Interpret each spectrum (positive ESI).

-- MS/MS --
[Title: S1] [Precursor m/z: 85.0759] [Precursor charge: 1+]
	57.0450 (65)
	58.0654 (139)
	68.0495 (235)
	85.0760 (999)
The ion is C4H9N2+. Estimated probability 1.00. Eluted at 940 s.
Ranked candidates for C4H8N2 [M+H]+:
  4-aminobutanenitrile, N#CCCCN (0.23)
  3,4-dihydro-2H-pyrrol-5-amine, NC1=NCCC1 (0.04)
  something else (0.73)
Peaks:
  m/z 85.0760 C4H9N2+ (precursor)
  m/z 68.0495 C4H6N+
  m/z 58.0654 C3H8N+
  m/z 57.0450 C2H5N2+

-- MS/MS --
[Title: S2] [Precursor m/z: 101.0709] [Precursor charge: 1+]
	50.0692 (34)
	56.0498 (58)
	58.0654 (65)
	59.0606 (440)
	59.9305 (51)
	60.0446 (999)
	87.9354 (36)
The ion is C4H9N2O+. Estimated probability 1.00. Eluted at 943 s.
Peaks:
  m/z 60.0446 C2H6NO+
  m/z 59.0606 C2H7N2+
  m/z 58.0654 C3H8N+
  m/z 56.0498 C3H6N+

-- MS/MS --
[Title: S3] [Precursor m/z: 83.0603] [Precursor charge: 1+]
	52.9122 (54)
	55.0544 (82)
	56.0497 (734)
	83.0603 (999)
Likely formula C4H6N2 ([M+H]+, ion C4H7N2+). Class: Azoles. Estimated probability 0.99. Eluted at 950 s.
Ranked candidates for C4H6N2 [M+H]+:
  Fomepizole, Cc1cn[nH]c1 (0.41)
  1-Methylimidazole, Cn1ccnc1 (0.09)
  4-methylimidazole, Cc1cnc[nH]1 (0.07)
  something else (0.43)
Peaks:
  m/z 83.0603 C4H7N2+ (precursor)
  m/z 56.0497 C3H6N+

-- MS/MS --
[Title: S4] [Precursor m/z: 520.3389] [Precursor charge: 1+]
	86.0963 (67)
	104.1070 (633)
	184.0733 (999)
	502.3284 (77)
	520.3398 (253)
Level 3: LPC 18:2 | C26H50NO7P | [M+H]+. Eluted at 955 s.
Peaks:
  m/z 520.3398 C26H51NO7P+ (precursor)
  m/z 502.3284 C26H49NO6P+
  m/z 184.0733 C5H15NO4P+
  m/z 104.1070 C5H14NO+
  m/z 86.0963 C5H12N+

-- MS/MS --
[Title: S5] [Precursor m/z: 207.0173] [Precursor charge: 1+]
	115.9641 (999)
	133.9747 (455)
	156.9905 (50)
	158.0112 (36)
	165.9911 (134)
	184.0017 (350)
No confident match or formula. Eluted at 982 s.

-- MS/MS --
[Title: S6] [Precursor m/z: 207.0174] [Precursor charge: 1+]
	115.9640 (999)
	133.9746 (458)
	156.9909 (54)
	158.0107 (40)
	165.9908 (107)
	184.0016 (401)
Not annotated. Eluted at 989 s.

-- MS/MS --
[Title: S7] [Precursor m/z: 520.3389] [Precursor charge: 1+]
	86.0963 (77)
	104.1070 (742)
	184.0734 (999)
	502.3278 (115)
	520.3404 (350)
lysophosphatidylcholine; LPC 18:2; C26H50NO7P; [M+H]+. Eluted at 1009 s.
Peaks:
  m/z 520.3404 C26H51NO7P+ (precursor)
  m/z 502.3278 C26H49NO6P+
  m/z 184.0734 C5H15NO4P+
  m/z 104.1070 C5H14NO+
  m/z 86.0963 C5H12N+

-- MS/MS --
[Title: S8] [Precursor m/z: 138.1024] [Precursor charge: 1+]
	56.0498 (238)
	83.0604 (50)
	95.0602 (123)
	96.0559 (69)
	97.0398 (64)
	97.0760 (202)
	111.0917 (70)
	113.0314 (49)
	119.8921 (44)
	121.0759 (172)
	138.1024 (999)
The ion is C7H12N3+. Estimated probability 1.00. Eluted at 1014 s.
Peaks:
  m/z 138.1024 C7H12N3+ (precursor)
  m/z 121.0759 C7H9N2+
  m/z 111.0917 C6H11N2+
  m/z 97.0760 C5H9N2+
  m/z 96.0559 C4H6N3+
  m/z 95.0602 C5H7N2+
  m/z 83.0604 C4H7N2+
  m/z 56.0498 C3H6N+

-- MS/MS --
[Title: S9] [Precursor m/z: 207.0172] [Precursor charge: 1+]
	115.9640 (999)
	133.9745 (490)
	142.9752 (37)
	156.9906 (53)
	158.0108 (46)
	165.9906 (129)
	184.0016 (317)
No confident match or formula. Eluted at 1023 s.

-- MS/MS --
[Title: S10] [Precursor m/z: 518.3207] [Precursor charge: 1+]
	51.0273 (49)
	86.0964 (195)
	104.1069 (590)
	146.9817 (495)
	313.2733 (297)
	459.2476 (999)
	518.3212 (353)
C24H50NO7P, seen as [M+Na]+: LPC 16:0. Compound class: lysophosphatidylcholine. Eluted at 1037 s.
Peaks:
  m/z 518.3212 C24H50NNaO7P+ (precursor)
  m/z 459.2476 C21H41NaO7P+
  m/z 313.2733 C19H37O3+
  m/z 146.9817 C2H5NaO4P+
  m/z 104.1069 C5H14NO+
  m/z 86.0964 C5H12N+

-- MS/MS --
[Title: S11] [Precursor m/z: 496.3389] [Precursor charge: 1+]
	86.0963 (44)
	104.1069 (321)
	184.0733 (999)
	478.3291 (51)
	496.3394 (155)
[M+H]+ of LPC 16:0, C24H50NO7P (rule-based lipid annotation). Eluted at 1042 s.
Peaks:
  m/z 496.3394 C24H51NO7P+ (precursor)
  m/z 478.3291 C24H49NO6P+
  m/z 184.0733 C5H15NO4P+
  m/z 104.1069 C5H14NO+
  m/z 86.0963 C5H12N+

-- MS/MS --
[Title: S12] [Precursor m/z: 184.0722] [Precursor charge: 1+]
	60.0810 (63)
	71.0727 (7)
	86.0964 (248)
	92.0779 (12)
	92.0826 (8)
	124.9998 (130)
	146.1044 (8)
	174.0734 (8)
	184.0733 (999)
Best structure, with high confidence: Phosphocholine, C[N+](C)(C)CCOP(=O)([O-])O (C5H15NO4P, [M]+). Estimated probability 0.95. Eluted at 1063 s.
Ranked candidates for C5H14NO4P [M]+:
  Phosphocholine, C[N+](C)(C)CCOP(=O)([O-])O (0.95)
  something else (0.05)
Peaks:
  m/z 184.0733 C5H15NO4P+ (precursor)
  m/z 124.9998 C2H6O4P+
  m/z 86.0964 C5H12N+
  m/z 60.0810 C3H10N+ protonated trimethylamine

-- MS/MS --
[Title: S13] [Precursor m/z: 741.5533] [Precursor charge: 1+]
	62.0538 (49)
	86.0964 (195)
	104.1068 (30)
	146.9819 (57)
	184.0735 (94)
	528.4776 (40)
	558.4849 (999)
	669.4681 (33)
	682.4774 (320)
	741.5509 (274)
Likely formula C39H79N2O7P ([M+Na]+, ion C39H79N2NaO7P+). Class: Sphingolipids. Estimated probability 0.97. Eluted at 1076 s.
Peaks:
  m/z 741.5509 C39H79N2NaO7P+ (precursor)
  m/z 682.4774 C36H70NNaO7P+
  m/z 558.4849 C34H65NNaO3+
  m/z 146.9819 C2H5NaO4P+
  m/z 86.0964 C5H12N+

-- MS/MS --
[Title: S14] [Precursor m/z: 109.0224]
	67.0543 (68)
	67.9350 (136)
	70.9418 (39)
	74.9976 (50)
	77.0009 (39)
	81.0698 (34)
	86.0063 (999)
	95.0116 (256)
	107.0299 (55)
Unknown. Eluted at 1088 s.

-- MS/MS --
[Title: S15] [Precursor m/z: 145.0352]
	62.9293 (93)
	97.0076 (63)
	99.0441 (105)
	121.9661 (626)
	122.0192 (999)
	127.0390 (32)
No confident match or formula. Eluted at 1089 s.

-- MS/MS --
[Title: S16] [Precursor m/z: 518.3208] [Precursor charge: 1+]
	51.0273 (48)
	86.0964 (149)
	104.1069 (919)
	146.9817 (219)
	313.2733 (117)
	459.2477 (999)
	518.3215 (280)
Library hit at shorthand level: LPC 16:0 | C24H50NO7P | [M+Na]+. Class: lysophosphatidylcholine. Eluted at 1090 s.
Peaks:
  m/z 518.3215 C24H50NNaO7P+ (precursor)
  m/z 459.2477 C21H41NaO7P+
  m/z 313.2733 C19H37O3+
  m/z 146.9817 C2H5NaO4P+
  m/z 104.1069 C5H14NO+
  m/z 86.0964 C5H12N+

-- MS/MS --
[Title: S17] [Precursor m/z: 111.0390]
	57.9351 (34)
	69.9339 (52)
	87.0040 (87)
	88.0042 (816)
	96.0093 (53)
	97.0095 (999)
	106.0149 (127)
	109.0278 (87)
Not annotated. Eluted at 1108 s.

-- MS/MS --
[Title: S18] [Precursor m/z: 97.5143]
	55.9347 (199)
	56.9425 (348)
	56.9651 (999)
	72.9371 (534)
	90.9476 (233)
Not annotated. Eluted at 1124 s.

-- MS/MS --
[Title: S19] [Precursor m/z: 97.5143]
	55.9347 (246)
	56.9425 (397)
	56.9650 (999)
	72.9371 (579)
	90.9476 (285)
Unassigned. Eluted at 1131 s.

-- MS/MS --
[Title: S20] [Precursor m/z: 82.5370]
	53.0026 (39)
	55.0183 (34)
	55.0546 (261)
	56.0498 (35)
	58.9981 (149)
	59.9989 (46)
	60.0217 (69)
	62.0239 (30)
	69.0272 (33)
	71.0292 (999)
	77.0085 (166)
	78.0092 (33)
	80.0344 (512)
Unknown. Eluted at 1137 s.

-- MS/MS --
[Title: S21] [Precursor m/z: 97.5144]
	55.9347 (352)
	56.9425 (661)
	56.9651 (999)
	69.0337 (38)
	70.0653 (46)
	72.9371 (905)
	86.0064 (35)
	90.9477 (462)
No annotation. Eluted at 1138 s.

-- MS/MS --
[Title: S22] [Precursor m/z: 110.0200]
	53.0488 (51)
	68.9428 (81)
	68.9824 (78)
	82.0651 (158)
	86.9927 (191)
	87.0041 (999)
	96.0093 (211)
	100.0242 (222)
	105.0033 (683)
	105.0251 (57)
Unassigned. Eluted at 1148 s.

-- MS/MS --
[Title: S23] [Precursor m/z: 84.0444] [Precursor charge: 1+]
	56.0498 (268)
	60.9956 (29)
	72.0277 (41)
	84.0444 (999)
Likely formula C4H5NO ([M+H]+, ion C4H6NO+). Estimated probability 0.91. Eluted at 1154 s.
Peaks:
  m/z 84.0444 C4H6NO+ (precursor)
  m/z 56.0498 C3H6N+

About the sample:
Source: Homo sapiens
This injection: material: serum; method: LC-MS/MS positive, data-dependent MS2 setting IE0
Project: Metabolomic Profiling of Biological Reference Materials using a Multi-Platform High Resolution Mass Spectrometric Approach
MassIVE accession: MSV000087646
